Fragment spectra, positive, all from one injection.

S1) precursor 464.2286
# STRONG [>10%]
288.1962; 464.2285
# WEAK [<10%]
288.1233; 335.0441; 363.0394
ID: The ion is C24H34NO8+. CE 20.
Annotated peaks: 464.2285 precursor; 288.1962 C18H26NO2+; 288.1233 C16H18NO4+

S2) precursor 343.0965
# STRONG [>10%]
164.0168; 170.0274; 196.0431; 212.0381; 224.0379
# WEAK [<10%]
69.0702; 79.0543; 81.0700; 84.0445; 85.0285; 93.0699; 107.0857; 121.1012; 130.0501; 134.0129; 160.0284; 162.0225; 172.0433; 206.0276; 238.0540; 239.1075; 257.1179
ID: C14H19N2O6S+; most likely C14H18N2O6S as [M+H]+. No structure assigned. Class: Carboxylic acids and derivatives. CE 40.
Annotated peaks: 238.0540 C11H12NO3S+; 224.0379 C10H10NO3S+; 212.0381 C9H10NO3S+; 206.0276 C10H8NO2S+; 196.0431 C9H10NO2S+; 172.0433 C7H10NO2S+; 170.0274 C7H8NO2S+; 164.0168 C8H6NOS+; 162.0225 C5H8NO3S+; 130.0501 C5H8NO3+; 121.1012 C9H13+; 93.0699 C7H9+; 85.0285 C4H5O2+; 81.0700 C6H9+

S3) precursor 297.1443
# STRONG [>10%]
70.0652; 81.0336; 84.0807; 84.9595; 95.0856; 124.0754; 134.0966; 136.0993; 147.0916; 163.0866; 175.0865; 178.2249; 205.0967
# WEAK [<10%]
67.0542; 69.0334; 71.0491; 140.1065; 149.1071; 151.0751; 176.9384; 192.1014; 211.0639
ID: C14H21N2O5+; most likely C14H20N2O5 as [M+H]+. No structure assigned. CE 40.
Annotated peaks: 205.0967 C11H13N2O2+ (C3H8O3 lost); 192.1014 C11H14NO2+; 175.0865 C10H11N2O+; 163.0866 C9H11N2O+; 151.0751 C9H11O2+; 149.1071 C9H13N2+; 147.0916 C9H11N2+; 140.1065 C8H14NO+; 136.0993 C8H12N2+•; 134.0966 C9H12N+; 124.0754 C7H10NO+; 95.0856 C7H11+; 84.0807 C5H10N+; 81.0336 C5H5O+; 71.0491 C4H7O+; 70.0652 C4H8N+; 69.0334 C4H5O+; 67.0542 C5H7+

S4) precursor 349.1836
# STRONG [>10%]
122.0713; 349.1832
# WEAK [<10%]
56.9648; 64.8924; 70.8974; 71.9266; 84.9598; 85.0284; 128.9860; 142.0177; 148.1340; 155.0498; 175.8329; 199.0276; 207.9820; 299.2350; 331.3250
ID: heptaethylene glycol, OCCOCCOCCOCCOCCOCCOCCO; C14H30O8, [M+Na]+. No standard was run. Another ion of the same compound would help confirm this. CE 50.
Annotated peaks: 349.1832 precursor; 85.0284 C4H5O2+

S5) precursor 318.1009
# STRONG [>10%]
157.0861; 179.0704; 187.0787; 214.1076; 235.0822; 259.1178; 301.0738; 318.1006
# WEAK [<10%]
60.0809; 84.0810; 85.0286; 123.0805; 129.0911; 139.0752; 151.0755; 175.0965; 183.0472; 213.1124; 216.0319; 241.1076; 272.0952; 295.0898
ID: The ion is C13H20NO6S+. CE 20.
Annotated peaks: 318.1006 precursor; 301.0738 C13H17O6S+ (NH3 lost); 272.0952 C12H18NO4S+ (CH2O2 lost); 259.1178 C12H19O6+ (CHNS lost); 241.1076 C12H17O5+ (CH3NOS lost); 216.0319 C8H10NO4S+; 214.1076 C10H16NO4+; 213.1124 C11H17O4+; 187.0787 C9H15O2S+; 183.0472 C9H11O2S+; 179.0704 C10H11O3+; 175.0965 C8H15O4+; 157.0861 C8H13O3+; 151.0755 C9H11O2+; 139.0752 C8H11O2+; 129.0911 C7H13O2+; 123.0805 C8H11O+; 85.0286 C4H5O2+; 84.0810 C5H10N+; 60.0809 C3H10N+

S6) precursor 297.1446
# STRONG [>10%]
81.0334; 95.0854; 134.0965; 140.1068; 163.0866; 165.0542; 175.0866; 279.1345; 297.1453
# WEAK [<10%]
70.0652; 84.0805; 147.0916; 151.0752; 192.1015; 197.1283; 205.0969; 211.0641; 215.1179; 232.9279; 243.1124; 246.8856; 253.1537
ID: C14H21N2O5+; most likely C14H20N2O5 as [M+H]+. No structure assigned. CE 30.
Annotated peaks: 297.1453 precursor; 279.1345 C14H19N2O4+ (H2O lost); 243.1124 C14H15N2O2+ (3 H2O lost); 215.1179 C13H15N2O+ (CH6O4 lost); 205.0969 C11H13N2O2+ (C3H8O3 lost); 197.1283 C10H17N2O2+; 192.1015 C11H14NO2+; 175.0866 C10H11N2O+; 165.0542 C9H9O3+; 163.0866 C9H11N2O+; 151.0752 C9H11O2+; 147.0916 C9H11N2+; 140.1068 C8H14NO+; 134.0965 C9H12N+; 95.0854 C7H11+; 84.0805 C5H10N+; 81.0334 C5H5O+; 70.0652 C4H8N+

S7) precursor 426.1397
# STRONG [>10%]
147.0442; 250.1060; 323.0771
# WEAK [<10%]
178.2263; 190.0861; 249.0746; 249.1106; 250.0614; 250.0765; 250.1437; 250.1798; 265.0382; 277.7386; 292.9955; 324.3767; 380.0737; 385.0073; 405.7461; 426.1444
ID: The ion is C19H24NO10+. Class: Organooxygen compounds. CE 20.
Annotated peaks: 426.1444 precursor; 323.0771 C15H15O8+; 250.1437 C14H20NO3+; 190.0861 C11H12NO2+; 147.0442 C9H7O2+

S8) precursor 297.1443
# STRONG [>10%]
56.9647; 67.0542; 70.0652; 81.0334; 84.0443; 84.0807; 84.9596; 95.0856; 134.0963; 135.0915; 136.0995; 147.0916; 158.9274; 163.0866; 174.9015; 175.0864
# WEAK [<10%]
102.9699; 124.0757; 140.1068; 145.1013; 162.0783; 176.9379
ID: C14H21N2O5+; most likely C14H20N2O5 as [M+H]+. No structure assigned. CE 50.
Annotated peaks: 175.0864 C10H11N2O+; 163.0866 C9H11N2O+; 147.0916 C9H11N2+; 145.1013 C11H13+; 140.1068 C8H14NO+; 136.0995 C8H12N2+•; 135.0915 C8H11N2+; 134.0963 C9H12N+; 124.0757 C7H10NO+; 95.0856 C7H11+; 84.0807 C5H10N+; 84.0443 C4H6NO+; 81.0334 C5H5O+; 70.0652 C4H8N+; 67.0542 C5H7+

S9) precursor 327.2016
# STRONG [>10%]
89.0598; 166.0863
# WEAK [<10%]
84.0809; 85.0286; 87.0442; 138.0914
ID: heptaethylene glycol, OCCOCCOCCOCCOCCOCCOCCO; C14H30O8, [M+H]+. No standard was run. Class: Organooxygen compounds. CE 50.
Annotated peaks: 89.0598 C4H9O2+ (*CCOCCO); 87.0442 C4H7O2+; 85.0286 C4H5O2+
Structure candidates for C14H30O8 [M+H]+, most likely first: heptaethylene glycol, OCCOCCOCCOCCOCCOCCOCCO, p=0.94; other, p=0.06

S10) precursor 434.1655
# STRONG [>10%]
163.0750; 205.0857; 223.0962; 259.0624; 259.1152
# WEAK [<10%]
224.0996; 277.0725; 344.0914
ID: C18H28NO11+; most likely C18H24O11 as [M+NH4]+. No structure assigned. CE 25.
Annotated peaks: 223.0962 C12H15O4+; 205.0857 C12H13O3+; 163.0750 C10H11O2+

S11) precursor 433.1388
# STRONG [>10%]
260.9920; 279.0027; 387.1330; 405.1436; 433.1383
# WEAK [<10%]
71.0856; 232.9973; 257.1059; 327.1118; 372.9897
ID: The ion is C16H25N4O8S+. Another ion of the same compound would help confirm this. CE 10.
Annotated peaks: 433.1383 precursor; 405.1436 C15H25N4O7S+ (CO lost); 387.1330 C15H23N4O6S+ (CH2O2 lost); 279.0027 C6H7N4O7S+; 260.9920 C6H5N4O6S+; 257.1059 C9H21O6S+; 232.9973 C5H5N4O5S+

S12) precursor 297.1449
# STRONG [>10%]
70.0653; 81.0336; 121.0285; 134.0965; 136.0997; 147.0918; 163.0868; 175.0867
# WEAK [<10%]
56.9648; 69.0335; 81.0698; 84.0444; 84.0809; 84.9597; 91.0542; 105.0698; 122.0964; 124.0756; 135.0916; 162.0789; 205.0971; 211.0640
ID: C14H21N2O5+; most likely C14H20N2O5 as [M+H]+. No structure assigned. CE 50.
Annotated peaks: 205.0971 C11H13N2O2+ (C3H8O3 lost); 175.0867 C10H11N2O+; 163.0868 C9H11N2O+; 147.0918 C9H11N2+; 136.0997 C8H12N2+•; 135.0916 C8H11N2+; 134.0965 C9H12N+; 124.0756 C7H10NO+; 122.0964 C8H12N+; 121.0285 C7H5O2+; 105.0698 C8H9+; 91.0542 C7H7+; 84.0809 C5H10N+; 84.0444 C4H6NO+; 81.0698 C6H9+; 81.0336 C5H5O+; 70.0653 C4H8N+; 69.0335 C4H5O+

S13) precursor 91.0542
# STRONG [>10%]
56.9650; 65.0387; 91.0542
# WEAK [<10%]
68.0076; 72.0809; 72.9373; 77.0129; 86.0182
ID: The ion is C7H7+. Possibly formed in the source. CE 25.
Annotated peaks: 91.0542 precursor; 65.0387 C5H5+ (C2H2 lost)

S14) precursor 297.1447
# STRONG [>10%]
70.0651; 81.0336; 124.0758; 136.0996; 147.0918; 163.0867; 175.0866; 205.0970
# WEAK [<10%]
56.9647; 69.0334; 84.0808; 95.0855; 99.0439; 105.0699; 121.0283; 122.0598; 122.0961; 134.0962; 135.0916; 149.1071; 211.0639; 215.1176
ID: C14H21N2O5+; most likely C14H20N2O5 as [M+H]+. No structure assigned. CE 40.
Annotated peaks: 215.1176 C13H15N2O+ (CH6O4 lost); 205.0970 C11H13N2O2+ (C3H8O3 lost); 175.0866 C10H11N2O+; 163.0867 C9H11N2O+; 149.1071 C9H13N2+; 147.0918 C9H11N2+; 136.0996 C8H12N2+•; 135.0916 C8H11N2+; 134.0962 C9H12N+; 124.0758 C7H10NO+; 122.0961 C8H12N+; 122.0598 C7H8NO+; 121.0283 C7H5O2+; 105.0699 C8H9+; 99.0439 C5H7O2+; 95.0855 C7H11+; 84.0808 C5H10N+; 81.0336 C5H5O+; 70.0651 C4H8N+; 69.0334 C4H5O+

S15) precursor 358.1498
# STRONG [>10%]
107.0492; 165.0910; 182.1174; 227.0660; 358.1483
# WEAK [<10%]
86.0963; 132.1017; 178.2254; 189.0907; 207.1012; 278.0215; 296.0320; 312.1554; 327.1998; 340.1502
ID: The ion is C16H24NO8+. CE 10.
Annotated peaks: 358.1483 precursor; 207.1012 C12H15O3+; 182.1174 C10H16NO2+; 165.0910 C10H13O2+; 107.0492 C7H7O+

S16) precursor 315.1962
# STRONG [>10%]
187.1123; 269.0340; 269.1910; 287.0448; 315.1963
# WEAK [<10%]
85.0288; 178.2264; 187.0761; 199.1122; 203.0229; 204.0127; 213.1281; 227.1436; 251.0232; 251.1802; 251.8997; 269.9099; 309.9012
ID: C20H27O3+; most likely C20H26O3 as [M+H]+. No structure assigned. Class: Prenol lipids. CE 25.
Annotated peaks: 315.1963 precursor; 269.1910 C19H25O+ (CH2O2 lost); 227.1436 C16H19O+ (C4H8O2 lost); 213.1281 C15H17O+; 199.1122 C14H15O+; 187.1123 C13H15O+
Structure candidates for C20H26O3 [M+H]+, most likely first: CC(C)c1ccc2c(c1)C(=O)CC1C(C)(C(=O)O)CCCC21C, p=0.33; CC(C)c1ccc2c(c1)C(=O)CC1C(C)(OC=O)CCCC21C, p=0.04; other, p=0.63

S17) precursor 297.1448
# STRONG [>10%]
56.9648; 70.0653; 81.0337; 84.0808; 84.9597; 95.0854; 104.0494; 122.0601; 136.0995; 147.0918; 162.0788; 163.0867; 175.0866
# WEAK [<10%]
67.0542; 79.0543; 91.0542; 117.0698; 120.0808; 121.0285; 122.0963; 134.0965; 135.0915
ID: C14H21N2O5+; most likely C14H20N2O5 as [M+H]+. No structure assigned. CE 50.
Annotated peaks: 175.0866 C10H11N2O+; 163.0867 C9H11N2O+; 162.0788 C9H10N2O+•; 147.0918 C9H11N2+; 136.0995 C8H12N2+•; 135.0915 C8H11N2+; 134.0965 C9H12N+; 122.0963 C8H12N+; 122.0601 C7H8NO+; 121.0285 C7H5O2+; 120.0808 C8H10N+; 117.0698 C9H9+; 104.0494 C7H6N+; 95.0854 C7H11+; 91.0542 C7H7+; 84.0808 C5H10N+; 81.0337 C5H5O+; 79.0543 C6H7+; 70.0653 C4H8N+; 67.0542 C5H7+

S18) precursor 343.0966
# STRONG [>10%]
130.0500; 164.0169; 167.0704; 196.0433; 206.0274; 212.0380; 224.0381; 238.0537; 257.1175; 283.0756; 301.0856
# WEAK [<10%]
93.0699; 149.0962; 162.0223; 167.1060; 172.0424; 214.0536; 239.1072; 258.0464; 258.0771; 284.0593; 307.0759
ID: C14H19N2O6S+; most likely C14H18N2O6S as [M+H]+. No structure assigned. Class: Carboxylic acids and derivatives. CE 25.
Annotated peaks: 307.0759 C14H15N2O4S+ (2 H2O lost); 301.0856 C12H17N2O5S+ (C2H2O lost); 284.0593 C12H14NO5S+ (C2H5NO lost); 283.0756 C12H15N2O4S+ (C2H4O2 lost); 258.0771 C14H12NO4+ (H7NO2S lost); 238.0537 C11H12NO3S+; 224.0381 C10H10NO3S+; 214.0536 C9H12NO3S+; 212.0380 C9H10NO3S+; 206.0274 C10H8NO2S+; 196.0433 C9H10NO2S+; 172.0424 C7H10NO2S+; 167.1060 C10H15O2+; 167.0704 C9H11O3+; 164.0169 C8H6NOS+; 162.0223 C5H8NO3S+; 149.0962 C10H13O+; 130.0500 C5H8NO3+; 93.0699 C7H9+

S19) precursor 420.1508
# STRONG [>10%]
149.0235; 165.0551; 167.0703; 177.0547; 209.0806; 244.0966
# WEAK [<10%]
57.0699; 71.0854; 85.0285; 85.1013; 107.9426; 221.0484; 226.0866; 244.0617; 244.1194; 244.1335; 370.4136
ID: The ion is C17H26NO11+. Class: Organooxygen compounds. CE 40.
Annotated peaks: 244.1335 C15H18NO2+; 244.0966 C14H14NO3+; 226.0866 C14H12NO2+; 209.0806 C11H13O4+; 177.0547 C10H9O3+; 167.0703 C9H11O3+; 165.0551 C9H9O3+; 149.0235 C8H5O3+; 57.0699 C4H9+

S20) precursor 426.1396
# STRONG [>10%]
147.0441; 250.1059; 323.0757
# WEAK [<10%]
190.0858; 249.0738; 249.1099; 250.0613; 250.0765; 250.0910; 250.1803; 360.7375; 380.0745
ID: The ion is C19H24NO10+. Class: Organooxygen compounds. CE 20.
Annotated peaks: 323.0757 C15H15O8+; 147.0441 C9H7O2+

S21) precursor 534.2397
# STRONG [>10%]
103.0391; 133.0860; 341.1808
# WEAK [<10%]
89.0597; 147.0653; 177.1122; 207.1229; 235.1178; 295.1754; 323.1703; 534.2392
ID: The ion is C20H40NO15+. Class: Organooxygen compounds. CE 20.
Annotated peaks: 534.2392 precursor; 341.1808 C14H29O9+; 323.1703 C14H27O8+; 295.1754 C13H27O7+; 235.1178 C10H19O6+; 133.0860 C6H13O3+; 103.0391 C4H7O3+; 89.0597 C4H9O2+

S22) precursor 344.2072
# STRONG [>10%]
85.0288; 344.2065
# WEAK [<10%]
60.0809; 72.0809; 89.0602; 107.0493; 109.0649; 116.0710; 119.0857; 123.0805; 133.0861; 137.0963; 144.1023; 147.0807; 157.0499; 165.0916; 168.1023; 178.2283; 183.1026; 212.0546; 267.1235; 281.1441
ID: Fragments are those of a acylcarnitine. Mass fits CAR 10:2;O2, C17H29NO6, as [M+H]+. CE 25.
Annotated peaks: 344.2065 precursor; 267.1235 C14H19O5+ (C3H11NO lost); 183.1026 C10H15O3+; 168.1023 C9H14NO2+; 165.0916 C10H13O2+; 157.0499 C7H9O4+; 147.0807 C10H11O+; 144.1023 C7H14NO2+; 137.0963 C9H13O+; 133.0861 C6H13O3+; 123.0805 C8H11O+; 119.0857 C9H11+; 116.0710 C5H10NO2+; 109.0649 C7H9O+; 107.0493 C7H7O+; 89.0602 C4H9O2+; 85.0288 C4H5O2+; 72.0809 C4H10N+; 60.0809 C3H10N+

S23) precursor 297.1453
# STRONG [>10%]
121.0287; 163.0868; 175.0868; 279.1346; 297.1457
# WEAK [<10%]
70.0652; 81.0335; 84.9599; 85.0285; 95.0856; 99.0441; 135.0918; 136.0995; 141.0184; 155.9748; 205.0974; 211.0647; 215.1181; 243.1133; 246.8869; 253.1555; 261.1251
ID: C14H21N2O5+; most likely C14H20N2O5 as [M+H]+. No structure assigned. CE 30.
Annotated peaks: 297.1457 precursor; 279.1346 C14H19N2O4+ (H2O lost); 253.1555 C13H21N2O3+ (CO2 lost); 243.1133 C14H15N2O2+ (3 H2O lost); 215.1181 C13H15N2O+ (CH6O4 lost); 205.0974 C11H13N2O2+ (C3H8O3 lost); 175.0868 C10H11N2O+; 163.0868 C9H11N2O+; 141.0184 C6H5O4+; 135.0918 C8H11N2+; 121.0287 C7H5O2+; 99.0441 C5H7O2+; 95.0856 C7H11+; 85.0285 C4H5O2+; 81.0335 C5H5O+; 70.0652 C4H8N+

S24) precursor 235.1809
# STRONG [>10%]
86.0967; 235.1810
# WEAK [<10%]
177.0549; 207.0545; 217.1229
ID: C14H23N2O+; most likely C14H22N2O as [M+H]+. No structure assigned. CE 10.
Annotated peaks: 235.1810 precursor; 86.0967 C5H12N+

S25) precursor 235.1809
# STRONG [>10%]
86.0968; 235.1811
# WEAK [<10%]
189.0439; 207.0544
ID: C14H23N2O+; most likely C14H22N2O as [M+H]+. No structure assigned. CE 15.
Annotated peaks: 235.1811 precursor; 86.0968 C5H12N+

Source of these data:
Study organism: Homo sapiens
Dataset: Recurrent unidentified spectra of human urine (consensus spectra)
